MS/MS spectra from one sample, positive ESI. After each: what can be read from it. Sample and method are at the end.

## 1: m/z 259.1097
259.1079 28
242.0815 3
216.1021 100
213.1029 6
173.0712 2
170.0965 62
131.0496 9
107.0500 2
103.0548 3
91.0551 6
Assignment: Likely formula C14H14N2O3 ([M+H]+, ion C14H15N2O3+). RT 24.9 min.
Chance of each structure for C14H14N2O3 [M+H]+: NC(=O)c1ccn(C(Cc2ccccc2)C(=O)O)c1 (in silico) 0.13 | other 0.87
Peak assignments: 91.0551: C7H7+ loss of C7H8N2O3 | 131.0496: C9H7O+ loss of C5H8N2O2 | 170.0965: C12H12N+ loss of C2H3NO3 | 213.1029: C13H13N2O+ loss of CH2O2 | 216.1021: C13H14NO2+ loss of HNCO | 259.1079: C14H15N2O3+ (precursor)

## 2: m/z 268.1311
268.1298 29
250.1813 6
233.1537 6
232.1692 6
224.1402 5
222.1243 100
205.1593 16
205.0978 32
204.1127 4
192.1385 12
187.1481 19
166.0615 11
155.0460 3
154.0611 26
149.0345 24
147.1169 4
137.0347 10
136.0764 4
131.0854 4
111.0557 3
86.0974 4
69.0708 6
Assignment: Likely formula C12H17N3O4 ([M+H]+, ion C12H18N3O4+). RT 25.1 min.
Peak assignments: 69.0708: C5H9+ loss of C7H9N3O4 | 86.0974: C5H12N+ loss of C7H6N2O4 | 137.0347: C6H5N2O2+ loss of C6H13NO2 | 147.1169: C11H15+ loss of CH3N3O4 | 149.0345: C7H5N2O2+ loss of C5H13NO2 | 154.0611: C6H8N3O2+ loss of C6H10O2 | 166.0615: C7H8N3O2+ loss of C5H10O2 | 204.1127: C11H14N3O+ loss of CH2O2 + H2O | 205.0978: C11H13N2O2+ loss of CH5NO2 | 222.1243: C11H16N3O2+ loss of CH2O2 | 224.1402: C11H18N3O2+ loss of CO2 | 268.1298: C12H18N3O4+ (precursor)

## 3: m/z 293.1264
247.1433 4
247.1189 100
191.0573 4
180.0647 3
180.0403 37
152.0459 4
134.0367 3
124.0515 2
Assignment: Likely formula C13H16N4O4 ([M+H]+, ion C13H17N4O4+). Class: Carboxylic acids and derivatives. RT 25.2 min.
Peak assignments: 152.0459: C6H6N3O2+ loss of C7H11NO2 | 180.0403: C7H6N3O3+ loss of C6H11NO | 247.1189: C12H15N4O2+ loss of CH2O2

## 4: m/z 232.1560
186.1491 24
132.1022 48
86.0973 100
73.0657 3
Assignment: Composition C11H22NO4+; not identified further. RT 25.2 min.
Peak assignments: 86.0973: C5H12N+ loss of C6H10O4 | 132.1022: C6H14NO2+ loss of C5H8O2 | 186.1491: C10H20NO2+ loss of CH2O2

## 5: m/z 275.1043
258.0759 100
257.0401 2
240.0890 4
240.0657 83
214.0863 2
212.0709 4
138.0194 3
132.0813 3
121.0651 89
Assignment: Best ion formula, uncertain: C14H15N2O4+. RT 25.2 min.
Peak assignments: 121.0651: C8H9O+ loss of C6H6N2O3 | 240.0657: C14H10NO3+ loss of H2O + NH3 | 258.0759: C14H12NO4+ loss of NH3

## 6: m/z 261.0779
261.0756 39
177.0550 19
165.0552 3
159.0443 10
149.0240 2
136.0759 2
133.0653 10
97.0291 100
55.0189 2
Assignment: Likely formula C14H12O5 ([M+H]+, ion C14H13O5+). RT 25.3 min.
Peak assignments: 97.0291: C5H5O2+ loss of C9H8O3 | 133.0653: C9H9O+ loss of C5H4O4 | 159.0443: C10H7O2+ loss of C4H6O3 | 177.0550: C10H9O3+ loss of C4H4O2 | 261.0756: C14H13O5+ (precursor)

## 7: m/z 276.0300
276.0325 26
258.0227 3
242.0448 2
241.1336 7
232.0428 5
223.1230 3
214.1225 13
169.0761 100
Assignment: No annotation. RT 25.4 min.

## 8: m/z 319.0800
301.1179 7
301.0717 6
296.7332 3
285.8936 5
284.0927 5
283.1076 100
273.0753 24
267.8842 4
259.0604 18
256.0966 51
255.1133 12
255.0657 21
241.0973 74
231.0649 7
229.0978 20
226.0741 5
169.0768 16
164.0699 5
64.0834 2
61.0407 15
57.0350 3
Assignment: Unknown. RT 25.6 min.

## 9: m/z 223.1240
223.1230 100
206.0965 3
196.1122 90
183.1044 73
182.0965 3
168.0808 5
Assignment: Likely formula C15H14N2 ([M+H]+, ion C15H15N2+). RT 25.6 min.
Peak assignments: 168.0808: C12H10N+ loss of C3H5N | 183.1044: C13H13N+• | 196.1122: C14H14N+ loss of HCN | 223.1230: C15H15N2+ (precursor)

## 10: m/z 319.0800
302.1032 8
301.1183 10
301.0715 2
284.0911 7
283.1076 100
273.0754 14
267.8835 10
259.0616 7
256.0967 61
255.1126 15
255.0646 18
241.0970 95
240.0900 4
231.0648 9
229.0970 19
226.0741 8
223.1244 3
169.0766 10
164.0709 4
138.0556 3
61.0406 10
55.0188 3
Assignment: Unassigned. RT 25.7 min.

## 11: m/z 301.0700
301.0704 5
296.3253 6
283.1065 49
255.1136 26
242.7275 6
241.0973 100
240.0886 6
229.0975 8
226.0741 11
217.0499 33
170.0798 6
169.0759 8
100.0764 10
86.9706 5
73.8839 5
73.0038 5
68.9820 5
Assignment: Unassigned. RT 25.7 min.

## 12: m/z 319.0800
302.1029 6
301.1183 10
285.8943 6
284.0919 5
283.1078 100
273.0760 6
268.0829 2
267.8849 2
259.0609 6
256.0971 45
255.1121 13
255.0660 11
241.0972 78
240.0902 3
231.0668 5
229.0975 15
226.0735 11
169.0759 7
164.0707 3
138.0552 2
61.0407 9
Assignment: No confident match or formula. RT 25.7 min.

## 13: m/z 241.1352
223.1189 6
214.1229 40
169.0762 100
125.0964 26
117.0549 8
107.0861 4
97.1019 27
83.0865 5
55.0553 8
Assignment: Composition C15H17N2O+; not identified further. RT 25.9 min.
Peak assignments: 55.0553: C4H7+ loss of C11H10N2O | 83.0865: C6H11+ loss of C9H6N2O | 97.1019: C7H13+ loss of C8H4N2O | 107.0861: C8H11+ loss of C7H6N2O | 125.0964: C8H13O+ loss of C7H4N2 | 169.0762: C11H9N2+ loss of C4H8O | 214.1229: C14H16NO+ loss of HCN

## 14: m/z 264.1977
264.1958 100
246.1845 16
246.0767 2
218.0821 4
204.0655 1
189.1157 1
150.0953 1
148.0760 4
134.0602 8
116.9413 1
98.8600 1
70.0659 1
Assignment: Likely formula C16H25NO2 ([M+H]+, ion C16H26NO2+). RT 25.9 min.
Peak assignments: 70.0659: C4H8N+ loss of C12H18O2 | 134.0602: C8H8NO+ loss of C8H18O | 148.0760: C9H10NO+ loss of C7H16O | 246.1845: C16H24NO+ loss of H2O | 264.1958: C16H26NO2+ (precursor)

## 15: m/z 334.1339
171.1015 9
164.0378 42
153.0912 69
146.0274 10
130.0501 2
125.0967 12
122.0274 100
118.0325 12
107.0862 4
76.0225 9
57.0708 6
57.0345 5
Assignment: Likely formula C14H23NO6S ([M+H]+, ion C14H24NO6S+). RT 26.0 min.
Peak assignments: 57.0345: C3H5O+ | 57.0708: C4H9+ | 76.0225: C2H6NS+ | 107.0862: C8H11+ | 118.0325: C4H8NOS+ | 122.0274: C3H8NO2S+ | 125.0967: C8H13O+ | 146.0274: C5H8NO2S+ loss of C9H16O4 | 153.0912: C9H13O2+ loss of C5H11NO4S | 164.0378: C5H10NO3S+ loss of C9H14O3 | 171.1015: C9H15O3+ loss of C5H9NO3S

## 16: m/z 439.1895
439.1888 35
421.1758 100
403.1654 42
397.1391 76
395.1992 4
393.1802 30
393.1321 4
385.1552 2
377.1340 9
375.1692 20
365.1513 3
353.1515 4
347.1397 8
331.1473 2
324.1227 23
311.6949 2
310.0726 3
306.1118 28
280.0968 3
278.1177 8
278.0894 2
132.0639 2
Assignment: Best ion formula, uncertain: C24H27N2O6+. RT 26.0 min.
Peak assignments: 278.1177: C18H16NO2+ loss of C6H11NO4 | 306.1118: C19H16NO3+ loss of C5H11NO3 | 324.1227: C19H18NO4+ loss of C5H9NO2 | 347.1397: C21H19N2O3+ loss of C3H8O3 | 393.1802: C23H25N2O4+ loss of CH2O2 | 395.1992: C23H27N2O4+ loss of CO2 | 397.1391: C21H21N2O6+ loss of C3H6 | 403.1654: C24H23N2O4+ loss of 2 H2O | 421.1758: C24H25N2O5+ loss of H2O | 439.1888: C24H27N2O6+ (precursor)

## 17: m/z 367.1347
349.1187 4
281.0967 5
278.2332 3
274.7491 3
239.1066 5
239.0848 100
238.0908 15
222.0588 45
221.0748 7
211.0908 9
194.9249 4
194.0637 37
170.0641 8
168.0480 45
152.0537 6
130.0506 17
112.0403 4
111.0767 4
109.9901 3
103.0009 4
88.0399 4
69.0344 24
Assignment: Likely formula C17H22N2O5S ([M+H]+, ion C17H23N2O5S+). Class: Carboxylic acids and derivatives. RT 26.3 min.
Peak assignments: 69.0344: C4H5O+ | 112.0403: C5H6NO2+ | 130.0506: C5H8NO3+ | 152.0537: C8H10NS+ | 168.0480: C8H10NOS+ loss of C9H13NO4 | 170.0641: C8H12NOS+ loss of C9H11NO4 | 194.0637: C10H12NOS+ loss of C7H11NO4 | 211.0908: C10H15N2OS+ loss of C7H8O4 | 221.0748: C11H13N2OS+ loss of C6H10O4 | 222.0588: C11H12NO2S+ loss of C6H11NO3 | 238.0908: C12H16NO2S+ loss of C5H7NO3 | 239.0848: C11H15N2O2S+ loss of C6H8O3 | 281.0967: C13H17N2O3S+ loss of C4H6O2

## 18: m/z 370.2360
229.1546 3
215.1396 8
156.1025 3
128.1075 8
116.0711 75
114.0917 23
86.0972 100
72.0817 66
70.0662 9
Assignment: Likely formula C18H31N3O5 ([M+H]+, ion C18H32N3O5+). RT 26.4 min.
Peak assignments: 70.0662: C4H8N+ | 72.0817: C4H10N+ | 86.0972: C5H12N+ | 114.0917: C6H12NO+ | 116.0711: C5H10NO2+ | 128.1075: C7H14NO+ | 215.1396: C10H19N2O3+ loss of C8H13NO2

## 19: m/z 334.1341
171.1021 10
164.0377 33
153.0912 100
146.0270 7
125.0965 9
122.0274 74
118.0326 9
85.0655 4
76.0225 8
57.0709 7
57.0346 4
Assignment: Likely formula C14H23NO6S ([M+H]+, ion C14H24NO6S+). RT 26.5 min.
Peak assignments: 57.0709: C4H9+ | 76.0225: C2H6NS+ | 85.0655: C5H9O+ | 118.0326: C4H8NOS+ | 122.0274: C3H8NO2S+ | 125.0965: C8H13O+ | 146.0270: C5H8NO2S+ loss of C9H16O4 | 153.0912: C9H13O2+ loss of C5H11NO4S | 164.0377: C5H10NO3S+ loss of C9H14O3 | 171.1021: C9H15O3+ loss of C5H9NO3S

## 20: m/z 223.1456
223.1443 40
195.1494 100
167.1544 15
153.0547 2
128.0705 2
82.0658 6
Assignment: Composition C12H19N2O2+; not identified further. RT 26.7 min.
Peak assignments: 82.0658: C5H8N+ loss of C7H11NO2 | 167.1544: C10H19N2+ loss of C2O2 | 195.1494: C11H19N2O+ loss of CO | 223.1443: C12H19N2O2+ (precursor)

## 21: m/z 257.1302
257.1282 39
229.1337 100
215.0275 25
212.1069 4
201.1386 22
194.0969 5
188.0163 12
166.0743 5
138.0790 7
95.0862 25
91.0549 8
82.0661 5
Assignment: Composition C15H17N2O2+; not identified further. RT 26.7 min.
Peak assignments: 82.0661: C5H8N+ loss of C10H9NO2 | 91.0549: C7H7+ loss of C8H10N2O2 | 95.0862: C7H11+ loss of C8H6N2O2 | 194.0969: C14H12N+ loss of CH5NO2 | 201.1386: C13H17N2+ loss of C2O2 | 212.1069: C14H14NO+ loss of CH3NO | 229.1337: C14H17N2O+ loss of CO | 257.1282: C15H17N2O2+ (precursor)

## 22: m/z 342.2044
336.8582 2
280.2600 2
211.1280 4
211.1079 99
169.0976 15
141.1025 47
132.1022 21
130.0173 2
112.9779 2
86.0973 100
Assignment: Likely formula C16H27N3O5 ([M+H]+, ion C16H28N3O5+). Class: Carboxylic acids and derivatives. RT 26.9 min.
Peak assignments: 86.0973: C5H12N+ | 132.1022: C6H14NO2+ | 141.1025: C7H13N2O+ | 169.0976: C8H13N2O2+ loss of C8H15NO3 | 211.1079: C10H15N2O3+ loss of C6H13NO2

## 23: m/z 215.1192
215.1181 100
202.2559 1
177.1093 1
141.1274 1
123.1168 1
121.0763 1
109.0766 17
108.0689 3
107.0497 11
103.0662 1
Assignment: Likely formula C13H14N2O ([M+H]+, ion C13H15N2O+). RT 27.0 min.
Peak assignments: 107.0497: C7H7O+ loss of C6H8N2 | 108.0689: C6H8N2+• | 109.0766: C6H9N2+ loss of C7H6O | 215.1181: C13H15N2O+ (precursor)

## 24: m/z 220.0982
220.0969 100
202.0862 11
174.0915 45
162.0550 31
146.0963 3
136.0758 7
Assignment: Composition C12H14NO3+; not identified further. RT 27.1 min.
Peak assignments: 136.0758: C8H10NO+ loss of C4H4O2 | 146.0963: C10H12N+ loss of C2H2O3 | 162.0550: C9H8NO2+ loss of C3H6O | 174.0915: C11H12NO+ loss of CH2O2 | 202.0862: C12H12NO2+ loss of H2O | 220.0969: C12H14NO3+ (precursor)

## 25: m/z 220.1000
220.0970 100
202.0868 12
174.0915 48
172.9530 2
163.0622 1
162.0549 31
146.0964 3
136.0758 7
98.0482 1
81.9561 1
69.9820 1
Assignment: No confident match or formula. RT 27.2 min.

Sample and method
Sample origin: Streptomyces coelicolor
Acquired on: Diones UltiMate 3000
Preparation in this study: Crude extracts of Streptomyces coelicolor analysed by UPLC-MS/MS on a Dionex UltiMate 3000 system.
Title: Streptomyces data August 2019
